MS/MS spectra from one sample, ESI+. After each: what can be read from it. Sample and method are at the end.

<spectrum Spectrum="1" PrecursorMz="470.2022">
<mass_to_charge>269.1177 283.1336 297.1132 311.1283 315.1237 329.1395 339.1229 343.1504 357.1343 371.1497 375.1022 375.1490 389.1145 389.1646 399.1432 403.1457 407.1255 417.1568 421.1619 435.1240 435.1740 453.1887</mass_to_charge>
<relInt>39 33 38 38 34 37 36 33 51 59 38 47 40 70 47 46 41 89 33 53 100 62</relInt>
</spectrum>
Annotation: No annotation. It comes off at 4.7 min.

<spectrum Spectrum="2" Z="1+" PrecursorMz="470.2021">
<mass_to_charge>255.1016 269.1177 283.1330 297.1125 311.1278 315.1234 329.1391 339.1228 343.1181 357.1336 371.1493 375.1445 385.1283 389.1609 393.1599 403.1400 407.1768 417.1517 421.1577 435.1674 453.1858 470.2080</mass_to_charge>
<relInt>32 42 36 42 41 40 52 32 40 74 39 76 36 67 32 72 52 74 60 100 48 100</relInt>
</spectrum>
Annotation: No annotation. It comes off at 5.4 min.

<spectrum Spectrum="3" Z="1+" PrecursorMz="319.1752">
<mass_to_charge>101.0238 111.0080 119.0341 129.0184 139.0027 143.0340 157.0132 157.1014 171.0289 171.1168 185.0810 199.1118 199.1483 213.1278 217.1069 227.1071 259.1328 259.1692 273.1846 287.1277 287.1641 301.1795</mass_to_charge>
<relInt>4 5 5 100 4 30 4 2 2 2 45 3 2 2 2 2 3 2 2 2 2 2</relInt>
<annotation>"C4H5O3+" "C5H3O3+" "C4H7O4+" "C5H5O4+" "" "C6H7O4+" "C6H5O5+" "" "" "" "C9H13O4+" "" "" "" "" "" "" "" "" "" "" ""</annotation>
</spectrum>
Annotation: Likely formula C15H26O7 ([M+H]+, ion C15H27O7+). It comes off at 9.8 min.
Chance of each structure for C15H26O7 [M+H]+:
CCCCOC(=O)CC(O)(CC(=O)OCCCC)C(=O)OC (in silico), p=0.12
CCCCOC(=O)CC(O)(CC(=O)OC)C(=O)OCCCC (in silico), p=0.07
CCCCOC(CC(=O)OC)(CC(=O)OCCC)C(=O)OC, p=0.03
not listed, p=0.78

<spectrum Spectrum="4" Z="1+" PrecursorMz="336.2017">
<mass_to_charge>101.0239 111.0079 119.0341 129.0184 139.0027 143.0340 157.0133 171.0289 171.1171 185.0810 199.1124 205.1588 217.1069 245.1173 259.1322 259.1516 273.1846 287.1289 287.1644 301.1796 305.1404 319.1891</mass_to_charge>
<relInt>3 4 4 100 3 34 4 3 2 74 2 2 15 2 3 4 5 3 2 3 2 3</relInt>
<annotation>"" "C5H3O3+" "" "C5H5O4+" "" "C6H7O4+" "" "" "" "" "" "" "C10H17O5+" "" "" "" "" "" "" "" "" ""</annotation>
</spectrum>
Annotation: Likely formula C15H26O7 ([M+NH4]+, ion C15H30NO7+). Likely class: Carboxylic acids and derivatives. It comes off at 9.8 min.
Chance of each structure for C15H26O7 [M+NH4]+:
CCCCOC(=O)CC(O)(CC(=O)OCCCC)C(=O)OC (in silico), p=0.08
CCCCOC(=O)CC(O)(CC(=O)OC)C(=O)OCCCC (in silico), p=0.04
not listed, p=0.88

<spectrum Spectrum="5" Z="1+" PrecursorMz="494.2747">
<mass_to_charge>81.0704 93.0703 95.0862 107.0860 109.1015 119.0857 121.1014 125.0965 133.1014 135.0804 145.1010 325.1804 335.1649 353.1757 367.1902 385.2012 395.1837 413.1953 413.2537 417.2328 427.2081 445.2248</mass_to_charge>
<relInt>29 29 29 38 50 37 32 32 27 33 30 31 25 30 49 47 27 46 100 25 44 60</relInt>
<annotation>"C6H9+" "C7H9+" "C7H11+" "C8H11+" "C8H13+" "C9H11+" "C9H13+" "C8H13O+" "C10H13+" "C9H11O+" "C11H13+" "" "" "" "" "C23H29O5+" "" "" "C22H37O7+ (loss of C4H3NO)" "" "" "C25H33O7+ (loss of CH7NO)"</annotation>
</spectrum>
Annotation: Likely formula C26H36O8 ([M+NH4]+, ion C26H40NO8+). It comes off at 10.1 min.

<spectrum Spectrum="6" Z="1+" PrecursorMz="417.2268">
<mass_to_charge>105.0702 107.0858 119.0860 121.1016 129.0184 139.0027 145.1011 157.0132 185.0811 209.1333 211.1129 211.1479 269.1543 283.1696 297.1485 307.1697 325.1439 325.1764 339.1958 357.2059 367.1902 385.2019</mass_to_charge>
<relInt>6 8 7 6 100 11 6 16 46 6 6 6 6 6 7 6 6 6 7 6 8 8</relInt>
<annotation>"C8H9+" "C8H11+" "C9H11+" "C9H13+" "C5H5O4+" "" "C11H13+" "C6H5O5+" "C9H13O4+" "C16H17+" "C15H15O+" "C16H19+" "C18H21O2+" "C19H23O2+" "C19H21O3+" "C21H23O2+" "" "" "C22H27O3+ (loss of C2H6O3)" "" "" "C23H29O5+ (loss of CH4O)"</annotation>
</spectrum>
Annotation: The ion is C24H33O6+. It comes off at 10.2 min.

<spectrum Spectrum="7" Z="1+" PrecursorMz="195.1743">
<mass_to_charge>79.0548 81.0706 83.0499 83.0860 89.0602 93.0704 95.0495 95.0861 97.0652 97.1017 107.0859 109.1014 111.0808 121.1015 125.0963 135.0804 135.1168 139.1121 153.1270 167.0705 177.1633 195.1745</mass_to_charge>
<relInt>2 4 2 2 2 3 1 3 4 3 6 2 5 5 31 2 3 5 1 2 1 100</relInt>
<annotation>"C6H7+" "C6H9+" "C5H7O+" "C6H11+" "" "C7H9+" "C6H7O+" "C7H11+" "C6H9O+ (loss of C7H14)" "C7H13+ (loss of C6H10O)" "C8H11+ (loss of C5H12O)" "C8H13+ (loss of C5H10O)" "C7H11O+ (loss of C6H12)" "C9H13+ (loss of C4H10O)" "C8H13O+ (loss of C5H10)" "" "C10H15+ (loss of C3H8O)" "C9H15O+ (loss of C4H8)" "C10H17O+ (loss of C3H6)" "" "" "precursor"</annotation>
</spectrum>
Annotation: Likely formula C13H22O ([M+H]+, ion C13H23O+). It comes off at 10.3 min.

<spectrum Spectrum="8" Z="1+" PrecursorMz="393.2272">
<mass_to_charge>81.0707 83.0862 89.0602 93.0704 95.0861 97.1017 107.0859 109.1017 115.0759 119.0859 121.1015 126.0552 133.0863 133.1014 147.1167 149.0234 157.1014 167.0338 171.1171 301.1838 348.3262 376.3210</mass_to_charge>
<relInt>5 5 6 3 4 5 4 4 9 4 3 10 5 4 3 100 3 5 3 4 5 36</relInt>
<annotation>"C6H9+" "C6H11+" "" "" "" "C7H13+" "" "C8H13+" "C6H11O2+" "" "" "" "" "" "" "C8H5O3+" "" "C8H7O4+" "" "" "" ""</annotation>
</spectrum>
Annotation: Likely formula C22H32O6 ([M+H]+, ion C22H33O6+). It comes off at 10.6 min.

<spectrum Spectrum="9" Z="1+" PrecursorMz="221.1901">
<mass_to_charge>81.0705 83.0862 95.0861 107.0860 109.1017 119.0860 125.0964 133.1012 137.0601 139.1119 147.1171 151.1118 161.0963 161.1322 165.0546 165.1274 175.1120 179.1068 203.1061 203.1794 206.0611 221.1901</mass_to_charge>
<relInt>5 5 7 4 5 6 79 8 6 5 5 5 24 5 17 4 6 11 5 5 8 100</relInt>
<annotation>"C6H9+" "C6H11+" "C7H11+" "C8H11+" "C8H13+" "C9H11+" "C8H13O+ (loss of C7H12)" "C10H13+ (loss of C5H12O)" "" "C9H15O+ (loss of C6H10)" "C11H15+ (loss of C4H10O)" "C10H15O+ (loss of C5H10)" "" "C12H17+ (loss of C3H8O)" "" "C11H17O+ (loss of C4H8)" "" "" "" "C15H23+ (loss of H2O)" "" "precursor"</annotation>
</spectrum>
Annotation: Likely formula C15H24O ([M+H]+, ion C15H25O+). It comes off at 10.6 min.

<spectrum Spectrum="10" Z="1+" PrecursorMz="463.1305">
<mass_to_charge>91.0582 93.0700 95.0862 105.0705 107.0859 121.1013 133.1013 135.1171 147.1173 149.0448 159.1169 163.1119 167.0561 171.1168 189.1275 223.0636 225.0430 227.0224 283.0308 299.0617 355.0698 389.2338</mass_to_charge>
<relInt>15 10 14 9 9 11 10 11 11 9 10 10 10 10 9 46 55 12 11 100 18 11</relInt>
<annotation>"C4H11S+" "C7H9+" "C7H11+" "" "C8H11+" "C9H13+" "C10H13+" "C10H15+" "C11H15+" "" "C12H15+" "C11H15O+" "" "C13H15+" "C13H17O+" "" "" "" "C15H9NO3S+•" "C16H13NO3S+•" "C19H10F3N2O2+" ""</annotation>
</spectrum>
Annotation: The ion is C23H22F3N2O3S+. It comes off at 10.9 min.

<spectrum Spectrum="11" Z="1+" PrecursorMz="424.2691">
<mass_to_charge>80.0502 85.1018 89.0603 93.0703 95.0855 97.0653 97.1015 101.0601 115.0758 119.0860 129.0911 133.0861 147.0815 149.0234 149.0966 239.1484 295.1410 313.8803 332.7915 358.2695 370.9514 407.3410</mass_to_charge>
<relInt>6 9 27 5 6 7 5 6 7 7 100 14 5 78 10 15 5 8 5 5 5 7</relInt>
<annotation>"" "C6H13+" "" "C7H9+" "C7H11+" "C6H9O+" "C7H13+" "C5H9O2+" "C6H11O2+" "C9H11+" "C7H13O2+" "" "C10H11O+" "C8H5O3+" "C10H13O+" "" "" "" "" "" "" ""</annotation>
</spectrum>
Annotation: The ion is C23H38NO6+. It comes off at 11.0 min.

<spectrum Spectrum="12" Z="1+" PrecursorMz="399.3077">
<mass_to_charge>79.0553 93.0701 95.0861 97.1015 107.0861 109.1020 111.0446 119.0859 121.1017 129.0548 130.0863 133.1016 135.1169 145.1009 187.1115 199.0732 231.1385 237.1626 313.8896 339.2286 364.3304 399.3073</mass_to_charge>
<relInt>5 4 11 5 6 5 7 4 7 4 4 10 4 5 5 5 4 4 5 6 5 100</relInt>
<annotation>"C6H7+" "C7H9+" "C7H11+" "C7H13+" "C8H11+" "C8H13+" "C6H7O2+" "C9H11+" "C9H13+" "C6H9O3+" "" "C10H13+" "C10H15+" "C11H13+" "" "" "" "" "" "" "" "precursor"</annotation>
</spectrum>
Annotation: Likely formula C21H44O5 ([M+Na]+, ion C21H44NaO5+). Likely class: Organooxygen compounds. Another ion of the same compound would help confirm this. It comes off at 11.1 min.

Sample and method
Source given for the study: environmental samples
MS platform: Q Exactive
Preparation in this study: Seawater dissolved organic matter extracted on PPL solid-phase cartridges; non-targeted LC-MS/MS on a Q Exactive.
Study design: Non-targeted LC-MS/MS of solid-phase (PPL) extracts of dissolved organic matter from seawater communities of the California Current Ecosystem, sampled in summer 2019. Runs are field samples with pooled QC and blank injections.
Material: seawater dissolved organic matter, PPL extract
Extract: PPL solid-phase extraction
Setting: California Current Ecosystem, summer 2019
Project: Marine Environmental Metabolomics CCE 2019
